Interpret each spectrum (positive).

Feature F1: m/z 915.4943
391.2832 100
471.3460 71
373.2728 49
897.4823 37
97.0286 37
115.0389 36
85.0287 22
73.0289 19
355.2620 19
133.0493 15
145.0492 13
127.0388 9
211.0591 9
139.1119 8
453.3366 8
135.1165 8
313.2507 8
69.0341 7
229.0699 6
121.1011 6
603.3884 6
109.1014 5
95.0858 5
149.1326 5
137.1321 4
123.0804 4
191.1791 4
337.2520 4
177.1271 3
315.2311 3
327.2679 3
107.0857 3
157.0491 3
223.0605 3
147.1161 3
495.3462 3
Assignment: Likely formula C46H74O18 ([M+H]+, ion C46H75O18+). Likely class: Prenol lipids. Confidence 0.99. It comes off at 5.6 min.
Annotated peaks: 69.0341 = C4H5O+ | 73.0289 = C3H5O2+ | 85.0287 = C4H5O2+ | 95.0858 = C7H11+ | 97.0286 = C5H5O2+ | 109.1014 = C8H13+ | 115.0389 = C5H7O3+ | 121.1011 = C9H13+ | 127.0388 = C6H7O3+ | 133.0493 = C5H9O4+ | 135.1165 = C10H15+ | 137.1321 = C10H17+ | 139.1119 = C9H15O+ | 145.0492 = C6H9O4+ | 149.1326 = C11H17+ | 229.0699 = C10H13O6+ | 355.2620 = C24H35O2+ | 373.2728 = C24H37O3+ | 391.2832 = C24H39O4+ | 453.3366 = C30H45O3+ | 471.3460 = C30H47O4+ | 603.3884 = C35H55O8+ | 897.4823 = C46H73O17+ (loss of H2O)

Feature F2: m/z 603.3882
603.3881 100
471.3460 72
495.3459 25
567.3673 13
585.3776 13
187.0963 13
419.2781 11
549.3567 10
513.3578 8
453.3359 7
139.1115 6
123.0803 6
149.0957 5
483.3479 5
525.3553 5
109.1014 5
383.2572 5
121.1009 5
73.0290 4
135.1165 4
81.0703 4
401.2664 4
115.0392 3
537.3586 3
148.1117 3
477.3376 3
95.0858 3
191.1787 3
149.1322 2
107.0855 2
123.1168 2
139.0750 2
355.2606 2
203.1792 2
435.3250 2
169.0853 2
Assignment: Tentative composition C35H55O8+. Confidence 0.82. It comes off at 5.7 min.
Annotated peaks: 73.0290 = C3H5O2+ | 81.0703 = C6H9+ | 109.1014 = C8H13+ | 115.0392 = C5H7O3+ | 121.1009 = C9H13+ | 123.0803 = C8H11O+ | 135.1165 = C10H15+ | 139.1115 = C9H15O+ | 149.0957 = C10H13O+ | 187.0963 = C9H15O4+ | 383.2572 = C25H35O3+ | 419.2781 = C25H39O5+ | 453.3359 = C30H45O3+ | 471.3460 = C30H47O4+ | 483.3479 = C31H47O4+ | 495.3459 = C32H47O4+ | 513.3578 = C32H49O5+ (loss of C3H6O3) | 525.3553 = C33H49O5+ (loss of C2H6O3) | 537.3586 = C34H49O5+ (loss of CH6O3) | 549.3567 = C35H49O5+ (loss of 3 H2O) | 567.3673 = C35H51O6+ (loss of 2 H2O) | 585.3776 = C35H53O7+ (loss of H2O) | 603.3881 = C35H55O8+ precursor

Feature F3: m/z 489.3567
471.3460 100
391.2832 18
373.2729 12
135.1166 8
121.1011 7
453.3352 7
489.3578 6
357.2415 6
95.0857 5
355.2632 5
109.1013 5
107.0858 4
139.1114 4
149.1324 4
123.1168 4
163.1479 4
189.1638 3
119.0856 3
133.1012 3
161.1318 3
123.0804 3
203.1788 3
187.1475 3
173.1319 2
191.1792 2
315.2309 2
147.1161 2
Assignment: The ion is C30H49O5+. Confidence 1.00. It comes off at 5.7 min.
Annotated peaks: 95.0857 = C7H11+ | 107.0858 = C8H11+ | 109.1013 = C8H13+ | 121.1011 = C9H13+ | 135.1166 = C10H15+ | 355.2632 = C24H35O2+ | 357.2415 = C23H33O3+ | 373.2729 = C24H37O3+ | 391.2832 = C24H39O4+ (loss of C6H10O) | 453.3352 = C30H45O3+ (loss of 2 H2O) | 471.3460 = C30H47O4+ (loss of H2O) | 489.3578 = C30H49O5+ precursor

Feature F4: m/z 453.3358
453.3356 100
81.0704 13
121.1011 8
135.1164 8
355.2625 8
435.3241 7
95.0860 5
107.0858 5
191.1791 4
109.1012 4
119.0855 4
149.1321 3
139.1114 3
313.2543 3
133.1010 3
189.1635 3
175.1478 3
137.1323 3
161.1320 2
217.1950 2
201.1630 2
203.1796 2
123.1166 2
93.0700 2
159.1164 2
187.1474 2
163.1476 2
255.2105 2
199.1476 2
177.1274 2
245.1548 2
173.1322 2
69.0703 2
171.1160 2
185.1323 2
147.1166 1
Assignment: The ion is C30H45O3+. Confidence 1.00. It comes off at 5.7 min.
Annotated peaks: 69.0703 = C5H9+ | 81.0704 = C6H9+ | 93.0700 = C7H9+ | 95.0860 = C7H11+ | 107.0858 = C8H11+ | 109.1012 = C8H13+ | 119.0855 = C9H11+ | 121.1011 = C9H13+ | 123.1166 = C9H15+ | 133.1010 = C10H13+ | 135.1164 = C10H15+ | 137.1323 = C10H17+ | 139.1114 = C9H15O+ | 147.1166 = C11H15+ | 149.1321 = C11H17+ | 159.1164 = C12H15+ | 161.1320 = C12H17+ | 163.1476 = C12H19+ | 171.1160 = C13H15+ | 173.1322 = C13H17+ | 175.1478 = C13H19+ | 177.1274 = C12H17O+ | 185.1323 = C14H17+ | 187.1474 = C14H19+ | 189.1635 = C14H21+ | 191.1791 = C14H23+ | 199.1476 = C15H19+ | 201.1630 = C15H21+ | 203.1796 = C15H23+ | 217.1950 = C16H25+ | 245.1548 = C16H21O2+ | 255.2105 = C19H27+ | 313.2543 = C22H33O+ | 355.2625 = C24H35O2+ (loss of C6H10O) | 435.3241 = C30H43O2+ (loss of H2O) | 453.3356 = C30H45O3+ precursor

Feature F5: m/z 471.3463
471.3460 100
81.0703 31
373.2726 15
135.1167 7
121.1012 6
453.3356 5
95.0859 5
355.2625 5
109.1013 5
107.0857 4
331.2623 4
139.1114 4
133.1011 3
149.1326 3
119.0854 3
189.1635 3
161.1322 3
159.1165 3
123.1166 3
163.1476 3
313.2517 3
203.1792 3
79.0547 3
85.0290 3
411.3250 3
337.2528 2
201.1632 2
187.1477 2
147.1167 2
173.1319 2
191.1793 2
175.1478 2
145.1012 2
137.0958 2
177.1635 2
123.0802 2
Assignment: The ion is C30H47O4+. Confidence 1.00. It comes off at 5.7 min.
Annotated peaks: 79.0547 = C6H7+ | 81.0703 = C6H9+ | 85.0290 = C4H5O2+ | 95.0859 = C7H11+ | 107.0857 = C8H11+ | 109.1013 = C8H13+ | 119.0854 = C9H11+ | 121.1012 = C9H13+ | 123.0802 = C8H11O+ | 123.1166 = C9H15+ | 133.1011 = C10H13+ | 135.1167 = C10H15+ | 137.0958 = C9H13O+ | 139.1114 = C9H15O+ | 145.1012 = C11H13+ | 147.1167 = C11H15+ | 149.1326 = C11H17+ | 159.1165 = C12H15+ | 161.1322 = C12H17+ | 163.1476 = C12H19+ | 173.1319 = C13H17+ | 175.1478 = C13H19+ | 177.1635 = C13H21+ | 187.1477 = C14H19+ | 189.1635 = C14H21+ | 191.1793 = C14H23+ | 201.1632 = C15H21+ | 203.1792 = C15H23+ | 313.2517 = C22H33O+ | 331.2623 = C22H35O2+ | 337.2528 = C24H33O+ | 355.2625 = C24H35O2+ | 373.2726 = C24H37O3+ (loss of C6H10O) | 411.3250 = C28H43O2+ (loss of C2H4O2) | 453.3356 = C30H45O3+ (loss of H2O) | 471.3460 = C30H47O4+ precursor

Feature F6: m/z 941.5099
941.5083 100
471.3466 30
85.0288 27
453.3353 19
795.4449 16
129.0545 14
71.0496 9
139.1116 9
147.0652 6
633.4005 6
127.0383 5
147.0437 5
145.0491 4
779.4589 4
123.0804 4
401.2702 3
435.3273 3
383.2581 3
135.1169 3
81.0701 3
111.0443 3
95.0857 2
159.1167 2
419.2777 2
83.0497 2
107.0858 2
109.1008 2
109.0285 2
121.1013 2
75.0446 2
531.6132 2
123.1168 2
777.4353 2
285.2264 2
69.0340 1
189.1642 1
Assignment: Likely formula C48H76O18 ([M+H]+, ion C48H77O18+). Confidence 0.92. It comes off at 5.7 min.
Annotated peaks: 69.0340 = C4H5O+ | 71.0496 = C4H7O+ | 75.0446 = C3H7O2+ | 81.0701 = C6H9+ | 83.0497 = C5H7O+ | 85.0288 = C4H5O2+ | 95.0857 = C7H11+ | 107.0858 = C8H11+ | 109.0285 = C6H5O2+ | 109.1008 = C8H13+ | 111.0443 = C6H7O2+ | 121.1013 = C9H13+ | 123.0804 = C8H11O+ | 123.1168 = C9H15+ | 127.0383 = C6H7O3+ | 129.0545 = C6H9O3+ | 135.1169 = C10H15+ | 139.1116 = C9H15O+ | 145.0491 = C6H9O4+ | 147.0437 = C9H7O2+ | 147.0652 = C6H11O4+ | 159.1167 = C12H15+ | 189.1642 = C14H21+ | 383.2581 = C25H35O3+ | 401.2702 = C25H37O4+ | 419.2777 = C25H39O5+ | 435.3273 = C30H43O2+ | 453.3353 = C30H45O3+ | 471.3466 = C30H47O4+ | 633.4005 = C36H57O9+ | 779.4589 = C42H67O13+ | 941.5083 = C48H77O18+ precursor

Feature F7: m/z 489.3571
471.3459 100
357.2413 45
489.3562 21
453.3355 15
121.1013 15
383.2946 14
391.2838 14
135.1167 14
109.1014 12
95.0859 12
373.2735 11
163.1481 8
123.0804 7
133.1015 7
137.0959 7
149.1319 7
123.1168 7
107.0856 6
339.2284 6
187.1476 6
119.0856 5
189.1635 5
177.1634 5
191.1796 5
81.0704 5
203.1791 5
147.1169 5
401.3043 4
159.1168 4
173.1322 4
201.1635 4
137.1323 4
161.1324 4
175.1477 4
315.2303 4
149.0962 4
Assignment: The ion is C30H49O5+. Confidence 1.00. It comes off at 5.7 min.
Annotated peaks: 81.0704 = C6H9+ | 95.0859 = C7H11+ | 107.0856 = C8H11+ | 109.1014 = C8H13+ | 119.0856 = C9H11+ | 121.1013 = C9H13+ | 123.0804 = C8H11O+ | 123.1168 = C9H15+ | 133.1015 = C10H13+ | 135.1167 = C10H15+ | 137.0959 = C9H13O+ | 137.1323 = C10H17+ | 147.1169 = C11H15+ | 149.1319 = C11H17+ | 159.1168 = C12H15+ | 163.1481 = C12H19+ | 173.1322 = C13H17+ | 177.1634 = C13H21+ | 187.1476 = C14H19+ | 189.1635 = C14H21+ | 191.1796 = C14H23+ | 201.1635 = C15H21+ | 203.1791 = C15H23+ | 357.2413 = C23H33O3+ | 373.2735 = C24H37O3+ | 383.2946 = C26H39O2+ | 391.2838 = C24H39O4+ (loss of C6H10O) | 401.3043 = C26H41O3+ (loss of C4H8O2) | 453.3355 = C30H45O3+ (loss of 2 H2O) | 471.3459 = C30H47O4+ (loss of H2O) | 489.3562 = C30H49O5+ precursor

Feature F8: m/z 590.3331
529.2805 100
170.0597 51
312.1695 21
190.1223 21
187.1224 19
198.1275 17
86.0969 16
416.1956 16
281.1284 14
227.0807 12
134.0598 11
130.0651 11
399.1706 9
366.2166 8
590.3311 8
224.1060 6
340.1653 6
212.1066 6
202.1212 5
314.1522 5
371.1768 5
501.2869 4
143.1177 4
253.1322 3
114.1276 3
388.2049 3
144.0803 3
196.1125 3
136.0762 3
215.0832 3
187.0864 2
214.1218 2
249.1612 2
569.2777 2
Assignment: Likely formula C33H43N5O5 ([M+H]+, ion C33H44N5O5+). Likely class: Carboxylic acids and derivatives. Confidence 0.95. It comes off at 5.7 min.
Annotated peaks: 86.0969 = C5H12N+ | 130.0651 = C9H8N+ | 134.0598 = C8H8NO+ | 170.0597 = C11H8NO+ | 187.1224 = C12H15N2+ | 190.1223 = C12H16NO+ | 198.1275 = C14H16N+ | 212.1066 = C14H14NO+ | 281.1284 = C17H17N2O2+ | 312.1695 = C18H22N3O2+ | 340.1653 = C19H22N3O3+ | 366.2166 = C22H28N3O2+ | 371.1768 = C24H23N2O2+ | 399.1706 = C25H23N2O3+ | 416.1956 = C25H26N3O3+ | 501.2869 = C30H37N4O3+ (loss of C3H7NO2) | 529.2805 = C31H37N4O4+ (loss of C2H7NO) | 590.3311 = C33H44N5O5+ precursor

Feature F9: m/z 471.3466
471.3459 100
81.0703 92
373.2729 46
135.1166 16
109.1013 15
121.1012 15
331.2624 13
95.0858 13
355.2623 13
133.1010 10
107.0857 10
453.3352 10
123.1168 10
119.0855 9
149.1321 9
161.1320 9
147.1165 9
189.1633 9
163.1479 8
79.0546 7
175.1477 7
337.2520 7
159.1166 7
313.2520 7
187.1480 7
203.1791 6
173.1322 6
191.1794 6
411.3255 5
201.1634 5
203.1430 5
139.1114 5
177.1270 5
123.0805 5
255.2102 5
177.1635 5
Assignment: The ion is C30H47O4+. Confidence 1.00. It comes off at 5.7 min.
Annotated peaks: 79.0546 = C6H7+ | 81.0703 = C6H9+ | 95.0858 = C7H11+ | 107.0857 = C8H11+ | 109.1013 = C8H13+ | 119.0855 = C9H11+ | 121.1012 = C9H13+ | 123.0805 = C8H11O+ | 123.1168 = C9H15+ | 133.1010 = C10H13+ | 135.1166 = C10H15+ | 139.1114 = C9H15O+ | 147.1165 = C11H15+ | 149.1321 = C11H17+ | 159.1166 = C12H15+ | 161.1320 = C12H17+ | 163.1479 = C12H19+ | 173.1322 = C13H17+ | 175.1477 = C13H19+ | 177.1270 = C12H17O+ | 177.1635 = C13H21+ | 187.1480 = C14H19+ | 189.1633 = C14H21+ | 191.1794 = C14H23+ | 201.1634 = C15H21+ | 203.1430 = C14H19O+ | 203.1791 = C15H23+ | 255.2102 = C19H27+ | 313.2520 = C22H33O+ | 331.2624 = C22H35O2+ | 337.2520 = C24H33O+ | 355.2623 = C24H35O2+ | 373.2729 = C24H37O3+ (loss of C6H10O) | 411.3255 = C28H43O2+ (loss of C2H4O2) | 453.3352 = C30H45O3+ (loss of H2O) | 471.3459 = C30H47O4+ precursor

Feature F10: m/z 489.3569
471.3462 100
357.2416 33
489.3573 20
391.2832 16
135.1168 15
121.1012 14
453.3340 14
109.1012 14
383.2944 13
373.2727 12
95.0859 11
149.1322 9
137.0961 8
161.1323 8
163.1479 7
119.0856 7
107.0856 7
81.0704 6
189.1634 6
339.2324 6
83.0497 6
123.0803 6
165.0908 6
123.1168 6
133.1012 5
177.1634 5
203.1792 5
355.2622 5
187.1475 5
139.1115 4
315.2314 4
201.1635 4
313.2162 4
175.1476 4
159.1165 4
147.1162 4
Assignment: The ion is C30H49O5+. Confidence 1.00. It comes off at 5.7 min.
Annotated peaks: 81.0704 = C6H9+ | 83.0497 = C5H7O+ | 95.0859 = C7H11+ | 107.0856 = C8H11+ | 109.1012 = C8H13+ | 119.0856 = C9H11+ | 121.1012 = C9H13+ | 123.0803 = C8H11O+ | 123.1168 = C9H15+ | 133.1012 = C10H13+ | 135.1168 = C10H15+ | 137.0961 = C9H13O+ | 139.1115 = C9H15O+ | 149.1322 = C11H17+ | 161.1323 = C12H17+ | 163.1479 = C12H19+ | 165.0908 = C10H13O2+ | 177.1634 = C13H21+ | 187.1475 = C14H19+ | 189.1634 = C14H21+ | 201.1635 = C15H21+ | 203.1792 = C15H23+ | 313.2162 = C21H29O2+ | 315.2314 = C21H31O2+ | 355.2622 = C24H35O2+ | 357.2416 = C23H33O3+ | 373.2727 = C24H37O3+ | 383.2944 = C26H39O2+ | 391.2832 = C24H39O4+ (loss of C6H10O) | 471.3462 = C30H47O4+ (loss of H2O) | 489.3573 = C30H49O5+ precursor

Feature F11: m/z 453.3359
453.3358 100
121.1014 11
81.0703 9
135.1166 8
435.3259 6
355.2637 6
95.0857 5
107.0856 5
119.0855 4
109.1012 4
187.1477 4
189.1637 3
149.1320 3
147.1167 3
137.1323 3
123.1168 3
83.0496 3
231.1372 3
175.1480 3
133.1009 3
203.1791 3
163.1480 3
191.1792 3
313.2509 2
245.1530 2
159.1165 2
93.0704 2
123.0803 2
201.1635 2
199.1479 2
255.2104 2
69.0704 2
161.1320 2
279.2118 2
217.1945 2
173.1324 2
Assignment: The ion is C30H45O3+. May be an in-source fragment. Confidence 1.00. It comes off at 5.7 min.
Annotated peaks: 69.0704 = C5H9+ | 81.0703 = C6H9+ | 83.0496 = C5H7O+ | 93.0704 = C7H9+ | 95.0857 = C7H11+ | 107.0856 = C8H11+ | 109.1012 = C8H13+ | 119.0855 = C9H11+ | 121.1014 = C9H13+ | 123.0803 = C8H11O+ | 123.1168 = C9H15+ | 133.1009 = C10H13+ | 135.1166 = C10H15+ | 137.1323 = C10H17+ | 147.1167 = C11H15+ | 149.1320 = C11H17+ | 159.1165 = C12H15+ | 161.1320 = C12H17+ | 163.1480 = C12H19+ | 173.1324 = C13H17+ | 175.1480 = C13H19+ | 187.1477 = C14H19+ | 189.1637 = C14H21+ | 191.1792 = C14H23+ | 199.1479 = C15H19+ | 201.1635 = C15H21+ | 203.1791 = C15H23+ | 217.1945 = C16H25+ | 231.1372 = C15H19O2+ | 245.1530 = C16H21O2+ | 255.2104 = C19H27+ | 279.2118 = C21H27+ | 355.2637 = C24H35O2+ (loss of C6H10O) | 435.3259 = C30H43O2+ (loss of H2O) | 453.3358 = C30H45O3+ precursor

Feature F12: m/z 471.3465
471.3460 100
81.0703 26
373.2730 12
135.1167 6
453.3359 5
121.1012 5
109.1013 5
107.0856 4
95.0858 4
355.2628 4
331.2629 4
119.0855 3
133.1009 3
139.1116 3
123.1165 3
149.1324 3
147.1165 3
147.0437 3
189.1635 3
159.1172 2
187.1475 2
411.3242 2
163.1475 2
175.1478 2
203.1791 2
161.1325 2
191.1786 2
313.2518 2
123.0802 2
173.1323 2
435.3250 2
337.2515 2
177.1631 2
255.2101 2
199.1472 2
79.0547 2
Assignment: The ion is C30H47O4+. Confidence 1.00. It comes off at 5.7 min.
Annotated peaks: 79.0547 = C6H7+ | 81.0703 = C6H9+ | 95.0858 = C7H11+ | 107.0856 = C8H11+ | 109.1013 = C8H13+ | 119.0855 = C9H11+ | 121.1012 = C9H13+ | 123.0802 = C8H11O+ | 123.1165 = C9H15+ | 133.1009 = C10H13+ | 135.1167 = C10H15+ | 139.1116 = C9H15O+ | 147.0437 = C9H7O2+ | 147.1165 = C11H15+ | 149.1324 = C11H17+ | 159.1172 = C12H15+ | 161.1325 = C12H17+ | 163.1475 = C12H19+ | 173.1323 = C13H17+ | 175.1478 = C13H19+ | 177.1631 = C13H21+ | 187.1475 = C14H19+ | 189.1635 = C14H21+ | 191.1786 = C14H23+ | 199.1472 = C15H19+ | 203.1791 = C15H23+ | 255.2101 = C19H27+ | 313.2518 = C22H33O+ | 331.2629 = C22H35O2+ | 337.2515 = C24H33O+ | 355.2628 = C24H35O2+ | 373.2730 = C24H37O3+ (loss of C6H10O) | 411.3242 = C28H43O2+ (loss of C2H4O2) | 435.3250 = C30H43O2+ (loss of 2 H2O) | 453.3359 = C30H45O3+ (loss of H2O) | 471.3460 = C30H47O4+ precursor

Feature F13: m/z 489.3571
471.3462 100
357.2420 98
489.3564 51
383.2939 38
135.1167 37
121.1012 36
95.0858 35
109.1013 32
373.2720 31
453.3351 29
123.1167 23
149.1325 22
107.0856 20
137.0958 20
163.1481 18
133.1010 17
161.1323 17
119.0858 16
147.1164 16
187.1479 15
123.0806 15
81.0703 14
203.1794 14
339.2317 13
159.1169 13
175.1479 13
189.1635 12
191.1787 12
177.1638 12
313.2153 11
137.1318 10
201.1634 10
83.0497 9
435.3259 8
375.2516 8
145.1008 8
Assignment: The ion is C30H49O5+. Confidence 1.00. It comes off at 5.7 min.
Annotated peaks: 81.0703 = C6H9+ | 83.0497 = C5H7O+ | 95.0858 = C7H11+ | 107.0856 = C8H11+ | 109.1013 = C8H13+ | 119.0858 = C9H11+ | 121.1012 = C9H13+ | 123.0806 = C8H11O+ | 123.1167 = C9H15+ | 133.1010 = C10H13+ | 135.1167 = C10H15+ | 137.0958 = C9H13O+ | 137.1318 = C10H17+ | 145.1008 = C11H13+ | 147.1164 = C11H15+ | 149.1325 = C11H17+ | 159.1169 = C12H15+ | 161.1323 = C12H17+ | 163.1481 = C12H19+ | 175.1479 = C13H19+ | 177.1638 = C13H21+ | 187.1479 = C14H19+ | 189.1635 = C14H21+ | 191.1787 = C14H23+ | 201.1634 = C15H21+ | 203.1794 = C15H23+ | 313.2153 = C21H29O2+ | 357.2420 = C23H33O3+ | 375.2516 = C23H35O4+ | 383.2939 = C26H39O2+ | 435.3259 = C30H43O2+ (loss of 3 H2O) | 453.3351 = C30H45O3+ (loss of 2 H2O) | 471.3462 = C30H47O4+ (loss of H2O) | 489.3564 = C30H49O5+ precursor

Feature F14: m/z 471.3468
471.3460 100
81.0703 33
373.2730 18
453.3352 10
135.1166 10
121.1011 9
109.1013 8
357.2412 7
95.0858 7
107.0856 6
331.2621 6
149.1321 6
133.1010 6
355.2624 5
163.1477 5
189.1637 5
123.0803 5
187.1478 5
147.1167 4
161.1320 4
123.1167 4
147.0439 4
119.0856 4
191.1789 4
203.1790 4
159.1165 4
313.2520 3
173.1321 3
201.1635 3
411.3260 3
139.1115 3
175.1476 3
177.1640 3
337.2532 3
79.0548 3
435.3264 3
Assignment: The ion is C30H47O4+. Confidence 1.00. It comes off at 5.7 min.
Annotated peaks: 79.0548 = C6H7+ | 81.0703 = C6H9+ | 95.0858 = C7H11+ | 107.0856 = C8H11+ | 109.1013 = C8H13+ | 119.0856 = C9H11+ | 121.1011 = C9H13+ | 123.0803 = C8H11O+ | 123.1167 = C9H15+ | 133.1010 = C10H13+ | 135.1166 = C10H15+ | 139.1115 = C9H15O+ | 147.0439 = C9H7O2+ | 147.1167 = C11H15+ | 149.1321 = C11H17+ | 159.1165 = C12H15+ | 161.1320 = C12H17+ | 163.1477 = C12H19+ | 173.1321 = C13H17+ | 175.1476 = C13H19+ | 177.1640 = C13H21+ | 187.1478 = C14H19+ | 189.1637 = C14H21+ | 191.1789 = C14H23+ | 201.1635 = C15H21+ | 203.1790 = C15H23+ | 313.2520 = C22H33O+ | 331.2621 = C22H35O2+ | 337.2532 = C24H33O+ | 355.2624 = C24H35O2+ | 357.2412 = C23H33O3+ | 373.2730 = C24H37O3+ (loss of C6H10O) | 411.3260 = C28H43O2+ (loss of C2H4O2) | 435.3264 = C30H43O2+ (loss of 2 H2O) | 453.3352 = C30H45O3+ (loss of H2O) | 471.3460 = C30H47O4+ precursor

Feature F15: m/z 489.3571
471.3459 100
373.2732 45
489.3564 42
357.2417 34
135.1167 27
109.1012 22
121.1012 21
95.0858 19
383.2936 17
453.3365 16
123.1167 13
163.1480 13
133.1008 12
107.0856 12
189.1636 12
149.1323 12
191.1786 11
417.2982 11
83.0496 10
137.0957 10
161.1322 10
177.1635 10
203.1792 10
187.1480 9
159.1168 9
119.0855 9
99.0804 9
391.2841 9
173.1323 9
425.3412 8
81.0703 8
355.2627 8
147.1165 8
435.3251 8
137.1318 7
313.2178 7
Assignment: The ion is C30H49O5+. Confidence 1.00. It comes off at 5.8 min.
Annotated peaks: 81.0703 = C6H9+ | 83.0496 = C5H7O+ | 95.0858 = C7H11+ | 99.0804 = C6H11O+ | 107.0856 = C8H11+ | 109.1012 = C8H13+ | 119.0855 = C9H11+ | 121.1012 = C9H13+ | 123.1167 = C9H15+ | 133.1008 = C10H13+ | 135.1167 = C10H15+ | 137.0957 = C9H13O+ | 137.1318 = C10H17+ | 147.1165 = C11H15+ | 149.1323 = C11H17+ | 159.1168 = C12H15+ | 161.1322 = C12H17+ | 163.1480 = C12H19+ | 173.1323 = C13H17+ | 177.1635 = C13H21+ | 187.1480 = C14H19+ | 189.1636 = C14H21+ | 191.1786 = C14H23+ | 203.1792 = C15H23+ | 313.2178 = C21H29O2+ | 355.2627 = C24H35O2+ | 357.2417 = C23H33O3+ | 373.2732 = C24H37O3+ | 383.2936 = C26H39O2+ | 391.2841 = C24H39O4+ (loss of C6H10O) | 417.2982 = C26H41O4+ (loss of C4H8O) | 425.3412 = C29H45O2+ (loss of CH2O2 + H2O) | 435.3251 = C30H43O2+ (loss of 3 H2O) | 453.3365 = C30H45O3+ (loss of 2 H2O) | 471.3459 = C30H47O4+ (loss of H2O) | 489.3564 = C30H49O5+ precursor

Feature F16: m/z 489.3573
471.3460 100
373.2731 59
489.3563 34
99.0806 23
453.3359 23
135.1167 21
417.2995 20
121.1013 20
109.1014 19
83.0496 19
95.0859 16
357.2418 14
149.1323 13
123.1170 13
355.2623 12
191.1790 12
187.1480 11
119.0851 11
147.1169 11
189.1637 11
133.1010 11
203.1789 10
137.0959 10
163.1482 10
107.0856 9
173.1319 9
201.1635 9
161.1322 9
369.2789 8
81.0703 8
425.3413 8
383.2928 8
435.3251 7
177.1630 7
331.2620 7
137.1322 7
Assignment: The ion is C30H49O5+. Confidence 1.00. It comes off at 5.8 min.
Annotated peaks: 81.0703 = C6H9+ | 83.0496 = C5H7O+ | 95.0859 = C7H11+ | 99.0806 = C6H11O+ | 107.0856 = C8H11+ | 109.1014 = C8H13+ | 119.0851 = C9H11+ | 121.1013 = C9H13+ | 123.1170 = C9H15+ | 133.1010 = C10H13+ | 135.1167 = C10H15+ | 137.0959 = C9H13O+ | 137.1322 = C10H17+ | 147.1169 = C11H15+ | 149.1323 = C11H17+ | 161.1322 = C12H17+ | 163.1482 = C12H19+ | 173.1319 = C13H17+ | 177.1630 = C13H21+ | 187.1480 = C14H19+ | 189.1637 = C14H21+ | 191.1790 = C14H23+ | 201.1635 = C15H21+ | 203.1789 = C15H23+ | 331.2620 = C22H35O2+ | 355.2623 = C24H35O2+ | 357.2418 = C23H33O3+ | 369.2789 = C25H37O2+ | 373.2731 = C24H37O3+ | 383.2928 = C26H39O2+ | 417.2995 = C26H41O4+ (loss of C4H8O) | 425.3413 = C29H45O2+ (loss of CH2O2 + H2O) | 435.3251 = C30H43O2+ (loss of 3 H2O) | 453.3359 = C30H45O3+ (loss of 2 H2O) | 471.3460 = C30H47O4+ (loss of H2O) | 489.3563 = C30H49O5+ precursor

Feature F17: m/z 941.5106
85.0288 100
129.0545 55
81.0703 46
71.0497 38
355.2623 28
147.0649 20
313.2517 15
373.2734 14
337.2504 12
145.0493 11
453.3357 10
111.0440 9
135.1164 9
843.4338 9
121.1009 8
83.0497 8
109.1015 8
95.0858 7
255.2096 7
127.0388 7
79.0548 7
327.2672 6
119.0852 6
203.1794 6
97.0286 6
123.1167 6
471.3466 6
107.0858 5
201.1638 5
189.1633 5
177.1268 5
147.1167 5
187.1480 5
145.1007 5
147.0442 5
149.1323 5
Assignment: Likely formula C48H76O18 ([M+H]+, ion C48H77O18+). Confidence 0.99. It comes off at 5.8 min.
Annotated peaks: 71.0497 = C4H7O+ | 79.0548 = C6H7+ | 81.0703 = C6H9+ | 83.0497 = C5H7O+ | 85.0288 = C4H5O2+ | 95.0858 = C7H11+ | 97.0286 = C5H5O2+ | 107.0858 = C8H11+ | 109.1015 = C8H13+ | 111.0440 = C6H7O2+ | 119.0852 = C9H11+ | 121.1009 = C9H13+ | 123.1167 = C9H15+ | 127.0388 = C6H7O3+ | 129.0545 = C6H9O3+ | 135.1164 = C10H15+ | 145.0493 = C6H9O4+ | 145.1007 = C11H13+ | 147.0442 = C9H7O2+ | 147.0649 = C6H11O4+ | 147.1167 = C11H15+ | 149.1323 = C11H17+ | 177.1268 = C12H17O+ | 187.1480 = C14H19+ | 189.1633 = C14H21+ | 201.1638 = C15H21+ | 203.1794 = C15H23+ | 255.2096 = C19H27+ | 313.2517 = C22H33O+ | 327.2672 = C23H35O+ | 355.2623 = C24H35O2+ | 373.2734 = C24H37O3+ | 453.3357 = C30H45O3+ | 471.3466 = C30H47O4+ | 843.4338 = C42H67O17+ (loss of C6H10O)

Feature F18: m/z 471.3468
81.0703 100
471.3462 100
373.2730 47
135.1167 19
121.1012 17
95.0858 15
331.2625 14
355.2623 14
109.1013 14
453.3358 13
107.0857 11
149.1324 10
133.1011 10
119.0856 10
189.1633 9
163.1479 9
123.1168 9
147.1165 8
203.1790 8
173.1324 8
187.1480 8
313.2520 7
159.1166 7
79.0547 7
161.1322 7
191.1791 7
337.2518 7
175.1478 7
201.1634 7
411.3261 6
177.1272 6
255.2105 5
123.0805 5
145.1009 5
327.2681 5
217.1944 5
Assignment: The ion is C30H47O4+. Confidence 1.00. It comes off at 5.8 min.
Annotated peaks: 79.0547 = C6H7+ | 81.0703 = C6H9+ | 95.0858 = C7H11+ | 107.0857 = C8H11+ | 109.1013 = C8H13+ | 119.0856 = C9H11+ | 121.1012 = C9H13+ | 123.0805 = C8H11O+ | 123.1168 = C9H15+ | 133.1011 = C10H13+ | 135.1167 = C10H15+ | 145.1009 = C11H13+ | 147.1165 = C11H15+ | 149.1324 = C11H17+ | 159.1166 = C12H15+ | 161.1322 = C12H17+ | 163.1479 = C12H19+ | 173.1324 = C13H17+ | 175.1478 = C13H19+ | 177.1272 = C12H17O+ | 187.1480 = C14H19+ | 189.1633 = C14H21+ | 191.1791 = C14H23+ | 201.1634 = C15H21+ | 203.1790 = C15H23+ | 217.1944 = C16H25+ | 255.2105 = C19H27+ | 313.2520 = C22H33O+ | 327.2681 = C23H35O+ | 331.2625 = C22H35O2+ | 337.2518 = C24H33O+ | 355.2623 = C24H35O2+ | 373.2730 = C24H37O3+ (loss of C6H10O) | 411.3261 = C28H43O2+ (loss of C2H4O2) | 453.3358 = C30H45O3+ (loss of H2O) | 471.3462 = C30H47O4+ precursor

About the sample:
Species: Ceanothus americanus
Instrument: Orbitrap Fusion
Sample: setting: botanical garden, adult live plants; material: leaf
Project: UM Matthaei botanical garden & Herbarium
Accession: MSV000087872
